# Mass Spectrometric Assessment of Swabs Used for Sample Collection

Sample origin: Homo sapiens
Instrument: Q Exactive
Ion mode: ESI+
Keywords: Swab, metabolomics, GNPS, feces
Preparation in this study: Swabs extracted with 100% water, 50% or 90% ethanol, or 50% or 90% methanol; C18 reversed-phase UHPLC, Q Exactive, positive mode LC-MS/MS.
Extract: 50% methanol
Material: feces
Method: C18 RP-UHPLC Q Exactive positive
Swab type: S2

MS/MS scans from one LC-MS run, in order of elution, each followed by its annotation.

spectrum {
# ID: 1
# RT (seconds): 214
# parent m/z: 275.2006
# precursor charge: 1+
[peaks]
275.201 (100) precursor
189.128 (90) C13H17O+ loss of C5H10O
147.117 (46) C11H15+
119.086 (37) C9H11+
135.081 (36) C9H11O+
257.190 (34) C18H25O+ loss of H2O
123.080 (33) C8H11O+
107.086 (30) C8H11+
149.096 (29) C10H13O+
99.044 (29) C5H7O2+
109.101 (29) C8H13+
145.101 (28) C11H13+
133.101 (26) C10H13+
171.117 (24) C13H15+
}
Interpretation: Composition C18H27O2+; not identified further. Estimated probability 1.00.

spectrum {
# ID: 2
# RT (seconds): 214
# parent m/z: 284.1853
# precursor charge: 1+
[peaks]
284.186 (100) precursor
112.077 (35) C6H10NO+
109.065 (33) C7H9O+
158.118 (31) C8H16NO2+
140.107 (22) C8H14NO+
113.079 (21)
111.068 (20)
99.044 (17) C5H7O2+
99.080 (16) C6H11O+
266.175 (13) C15H24NO3+ loss of H2O
95.086 (13) C7H11+
208.133 (12) C12H18NO2+ loss of C3H8O2
127.076 (12) C7H11O2+
166.123 (12) C10H16NO+
}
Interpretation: Composition C15H26NO4+; not identified further. Estimated probability 1.00.

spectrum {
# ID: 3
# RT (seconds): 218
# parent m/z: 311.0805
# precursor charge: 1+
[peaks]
311.081 (100) precursor
156.077 (85) C6H10N3O2+
156.011 (66) C6H6NO2S+
108.044 (35) C6H6NO+
245.103 (18) C12H13N4O2+ loss of H2O2S
92.049 (17) C6H6N+
218.023 (12) C6H8N3O4S+ loss of C6H7N
236.034 (6)
155.069 (5)
173.058 (3)
154.061 (3) C6H8N3O2+
110.060 (3) C6H8NO+
230.080 (3)
68.050 (2)
}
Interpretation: Putatively Sulfadimethoxine (C12H14N4O4S, [M+H]+): COc1cc(NS(=O)(=O)c2ccc(N)cc2)nc(OC)n1 Could also be Sulfadoxine (COc1ncnc(NS(=O)(=O)c2ccc(N)cc2)c1OC). Compound class: Benzene and substituted derivatives.

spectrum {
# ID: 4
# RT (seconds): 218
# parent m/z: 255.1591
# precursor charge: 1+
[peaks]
169.086 (100) C9H13O3+ loss of C5H10O
141.091 (35) C8H13O2+
123.081 (14) C8H11O+
209.154 (13) C13H21O2+ loss of CH2O2
151.076 (12) C9H11O2+
69.034 (7) C4H5O+
95.086 (6) C7H11+
191.143 (4)
81.070 (4)
71.050 (3)
170.090 (3)
97.065 (2)
133.101 (2)
237.148 (2)
}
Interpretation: Composition C14H23O4+; not identified further. Estimated probability 1.00.

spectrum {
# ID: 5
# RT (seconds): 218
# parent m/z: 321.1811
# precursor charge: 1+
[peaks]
168.102 (100) C9H14NO2+
150.092 (86) C9H12NO+
108.081 (68) C7H10N+
178.086 (53) C10H12NO2+
126.091 (48) C7H12NO+
275.175 (32) C16H23N2O2+ loss of CH2O2
83.086 (24) C6H11+
196.097 (23) C10H14NO3+
303.170 (22) C17H23N2O3+ loss of H2O
136.076 (20) C8H10NO+
55.055 (8) C4H7+
233.165 (8) C14H21N2O+ loss of C3H4O3
293.186 (6) C16H25N2O3+ loss of CO
261.160 (6) C15H21N2O2+ loss of C2H4O2
}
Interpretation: C17H25N2O4+; most likely C17H24N2O4 as [M+H]+. No structure assigned. Estimated probability 0.92.

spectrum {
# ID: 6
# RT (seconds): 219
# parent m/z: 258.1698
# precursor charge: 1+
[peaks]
155.107 (100) C9H15O2+
86.060 (50) C4H8NO+
95.086 (42) C7H11+
104.071 (35) C4H10NO2+
137.096 (22) C9H13O+
109.101 (21) C8H13+
119.086 (18) C9H11+
93.070 (10) C7H9+
212.201 (9)
87.044 (9) C4H7O2+
258.170 (8) precursor
85.028 (7) C4H5O2+
240.159 (6) C13H22NO3+ loss of H2O
113.060 (6) C6H9O2+
}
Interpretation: C13H24NO4+; most likely C13H23NO4 as [M+H]+. No structure assigned. Estimated probability 0.88.

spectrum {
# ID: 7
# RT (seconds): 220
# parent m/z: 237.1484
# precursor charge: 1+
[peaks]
237.148 (100) precursor
139.075 (62) C8H11O2+ loss of C6H10O
151.076 (42) C9H11O2+ loss of C5H10O
219.137 (32) C14H19O2+ loss of H2O
99.081 (28) C6H11O+
123.081 (16) C8H11O+
95.086 (16) C7H11+
109.065 (16) C7H9O+
127.112 (15) C8H15O+
149.097 (15) C10H13O+ loss of C4H8O2
81.070 (13) C6H9+
93.070 (12) C7H9+
173.133 (12) C13H17+ loss of CH2O2 + H2O
121.065 (12) C8H9O+
}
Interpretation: Composition C14H21O3+; not identified further. Estimated probability 1.00.

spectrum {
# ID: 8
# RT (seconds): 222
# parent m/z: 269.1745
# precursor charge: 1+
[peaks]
183.102 (100) C10H15O3+ loss of C5H10O
123.081 (34) C8H11O+
233.154 (32) C15H21O2+ loss of 2 H2O
127.112 (26) C8H15O+
269.174 (19) precursor
137.096 (17) C9H13O+
165.091 (16) C10H13O2+
119.086 (12) C9H11+
155.107 (11) C9H15O2+
121.101 (9) C9H13+
145.102 (9) C11H13+
69.034 (9) C4H5O+
71.050 (9) C4H7O+
251.164 (8) C15H23O3+ loss of H2O
}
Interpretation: Composition C15H25O4+; not identified further. Estimated probability 1.00.

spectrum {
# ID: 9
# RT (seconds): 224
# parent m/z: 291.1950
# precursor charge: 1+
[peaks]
147.117 (100) C11H15+
99.044 (63) C5H7O2+
291.196 (52) precursor
135.080 (44) C9H11O+
137.096 (43) C9H13O+
273.185 (37) C18H25O2+ loss of H2O
133.101 (32) C10H13+
109.101 (31) C8H13+
119.086 (30) C9H11+
163.112 (27) C11H15O+
145.101 (25) C11H13+
105.070 (21) C8H9+
205.123 (21) C13H17O2+ loss of C5H10O
81.070 (19) C6H9+
}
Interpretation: C18H27O3+; most likely C18H26O3 as [M+H]+. No structure assigned. Estimated probability 0.80.

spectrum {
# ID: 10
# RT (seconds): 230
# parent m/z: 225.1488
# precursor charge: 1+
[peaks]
155.107 (100) C9H15O2+ loss of C4H6O
85.065 (89) C5H9O+
225.149 (73) precursor
123.081 (36) C8H11O+
71.049 (26) C4H7O+
140.083 (23)
207.138 (19) C13H19O2+ loss of H2O
107.086 (12) C8H11+
95.086 (11) C7H11+
147.117 (6) C11H15+ loss of C2H6O3
55.055 (6) C4H7+
156.110 (6)
175.112 (6) C12H15O+ loss of CH6O2
133.101 (5) C10H13+ loss of C3H8O3
}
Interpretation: Composition C13H21O3+; not identified further. Estimated probability 1.00.

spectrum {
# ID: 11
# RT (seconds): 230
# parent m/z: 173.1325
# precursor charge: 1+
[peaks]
173.133 (100) precursor
131.086 (60) C10H11+ loss of C3H6
145.101 (29) C11H13+ loss of C2H4
158.109 (18) C12H14+•
119.086 (7) C9H11+ loss of C4H6
105.070 (5) C8H9+ loss of C5H8
143.086 (5) C11H11+ loss of C2H6
144.094 (5)
91.054 (3) C7H7+ loss of C6H10
129.070 (3) C10H9+ loss of C3H8
117.070 (3) C9H9+ loss of C4H8
81.070 (3) C6H9+ loss of C7H8
132.089 (3)
171.117 (2)
}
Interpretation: Composition C13H17+; not identified further. Estimated probability 1.00.

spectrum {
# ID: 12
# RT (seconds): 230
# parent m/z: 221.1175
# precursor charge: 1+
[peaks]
221.117 (100) precursor
145.065 (88) C10H9O+ loss of C3H8O2
59.050 (78) C3H7O+
133.065 (68) C9H9O+ loss of C4H8O2
73.029 (58) C3H5O2+
135.080 (52) C9H11O+ loss of C4H6O2
89.060 (49)
161.096 (29) C11H13O+ loss of C2H4O2
93.070 (28) C7H9+
105.070 (28) C8H9+
119.086 (26) C9H11+
95.049 (25) C6H7O+
133.101 (23) C10H13+ loss of C3H4O3
161.133 (20)
}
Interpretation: Composition C13H17O3+; not identified further. Estimated probability 0.99.

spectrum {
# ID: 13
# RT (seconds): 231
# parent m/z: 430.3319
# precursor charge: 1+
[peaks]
430.332 (100) precursor
128.071 (33) C6H10NO2+
100.076 (5) C5H10NO+
161.133 (4) C12H17+
273.221 (3) C19H29O+
255.211 (3) C19H27+
81.034 (2) C5H5O+
140.107 (2) C8H14NO+
156.102 (2) C8H14NO2+
147.117 (1) C11H15+
95.086 (1)
110.061 (1)
129.074 (1)
107.086 (1)
}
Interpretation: C27H44NO3+; most likely C27H43NO3 as [M+H]+. No structure assigned. Estimated probability 0.93.

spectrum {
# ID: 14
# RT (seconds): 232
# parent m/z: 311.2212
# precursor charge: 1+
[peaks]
127.112 (100) C8H15O+
292.227 (96)
107.086 (91) C8H11+
123.081 (74) C8H11O+
125.096 (72) C8H13O+
155.107 (70) C9H15O2+
193.159 (69) C13H21O+
189.128 (66)
225.112 (58) C12H17O4+ loss of C6H14
99.080 (57) C6H11O+
105.070 (54) C8H9+
71.050 (51) C4H7O+
175.148 (48) C13H19+
275.200 (44) C18H27O2+ loss of 2 H2O
}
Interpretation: Composition C18H31O4+; not identified further. Estimated probability 1.00.

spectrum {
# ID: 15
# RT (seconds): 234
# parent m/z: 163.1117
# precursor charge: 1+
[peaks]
163.112 (100) precursor
105.034 (99) C7H5O+ loss of C4H10
145.101 (55) C11H13+ loss of H2O
93.070 (43) C7H9+ loss of C4H6O
107.086 (38) C8H11+ loss of C3H4O
117.070 (37) C9H9+ loss of C2H6O
145.065 (30)
79.054 (29) C6H7+ loss of C5H8O
135.117 (26) C10H15+ loss of CO
105.070 (19) C8H9+ loss of C3H6O
107.049 (17) C7H7O+ loss of C4H8
119.086 (17) C9H11+ loss of C2H4O
121.065 (15) C8H9O+ loss of C3H6
95.086 (14) C7H11+ loss of C4H4O
}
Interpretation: Composition C11H15O+; not identified further. Estimated probability 1.00.

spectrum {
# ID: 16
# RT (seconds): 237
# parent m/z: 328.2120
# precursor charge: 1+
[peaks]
156.102 (100) C8H14NO2+
183.102 (65) C10H15O3+
139.075 (63) C8H11O2+
123.080 (54) C8H11O+
86.060 (52)
125.096 (35) C8H13O+
119.086 (26) C9H11+
165.091 (25) C10H13O2+
111.081 (25) C7H11O+
89.060 (25)
93.070 (25) C7H9+
95.086 (24) C7H11+
273.150 (24)
99.044 (23) C5H7O2+
}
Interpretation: Composition C17H30NO5+; not identified further. Estimated probability 0.95.

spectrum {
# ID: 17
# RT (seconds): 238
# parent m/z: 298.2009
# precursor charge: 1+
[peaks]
298.201 (100) precursor
109.065 (34) C7H9O+
172.133 (28) C9H18NO2+
154.123 (24) C9H16NO+
99.081 (13) C6H11O+
280.191 (12) C16H26NO3+ loss of H2O
222.149 (12) C13H20NO2+ loss of C3H8O2
126.091 (10) C7H12NO+
127.075 (10) C7H11O2+
109.101 (8) C8H13+
198.149 (6) C11H20NO2+
81.070 (6) C6H9+
180.139 (5) C11H18NO+
240.159 (5) C13H22NO3+ loss of C3H6O
}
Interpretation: Composition C16H28NO4+; not identified further. Estimated probability 1.00.

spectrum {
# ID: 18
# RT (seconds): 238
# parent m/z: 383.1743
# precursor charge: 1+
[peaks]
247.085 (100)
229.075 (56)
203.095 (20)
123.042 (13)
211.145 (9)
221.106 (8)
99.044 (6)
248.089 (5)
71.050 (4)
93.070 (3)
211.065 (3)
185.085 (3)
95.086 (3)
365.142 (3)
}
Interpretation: Unassigned.

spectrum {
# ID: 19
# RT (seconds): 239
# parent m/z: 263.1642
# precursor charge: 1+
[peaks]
127.112 (100) C8H15O+
155.107 (56) C9H15O2+
263.164 (55) precursor
71.049 (43) C4H7O+
139.037 (41)
177.091 (31) C11H13O2+ loss of C5H10O
245.154 (28) C16H21O2+ loss of H2O
159.081 (24) C11H11O+
133.101 (22) C10H13+
131.085 (21) C10H11+
147.117 (20) C11H15+
107.086 (17) C8H11+
93.070 (16) C7H9+
175.112 (15) C12H15O+ loss of C4H8O2
}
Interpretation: Composition C16H23O3+; not identified further. Estimated probability 1.00.

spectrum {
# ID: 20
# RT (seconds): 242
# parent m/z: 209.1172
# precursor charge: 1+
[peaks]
125.060 (100) C7H9O2+ loss of C5H8O
69.034 (56) C4H5O+
123.081 (52) C8H11O+ loss of C4H6O2
121.101 (52) C9H13+ loss of C3H4O3
209.117 (52) precursor
149.060 (50) C9H9O2+ loss of C3H8O
95.086 (48) C7H11+
121.065 (46) C8H9O+ loss of C4H8O2
151.112 (40) C10H15O+ loss of C2H2O2
149.096 (40) C10H13O+ loss of C2H4O2
93.070 (39) C7H9+
163.112 (38) C11H15O+ loss of CH2O2
107.086 (37) C8H11+
97.065 (31) C6H9O+
}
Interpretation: Composition C12H17O3+; not identified further. Estimated probability 1.00.
